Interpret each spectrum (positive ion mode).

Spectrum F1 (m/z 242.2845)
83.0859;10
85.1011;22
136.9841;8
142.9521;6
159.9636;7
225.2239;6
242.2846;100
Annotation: Composition C16H36N+; not identified further. Confidence 1.00. It comes off at 5.8 min.
Assigned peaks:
83.0859: C6H11+
85.1011: C6H13+
242.2846: precursor

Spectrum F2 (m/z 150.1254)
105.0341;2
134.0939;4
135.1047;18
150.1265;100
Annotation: Composition C10H16N+; not identified further. Confidence 0.91. It comes off at 4.7 min.
Assigned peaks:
135.1047: C9H13N+•
150.1265: precursor

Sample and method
Mass spectrometer: maXis
This injection: run type: blank
Title: Danone fermentation study
Tags: fecal, fermentation, fermented foods
Accession: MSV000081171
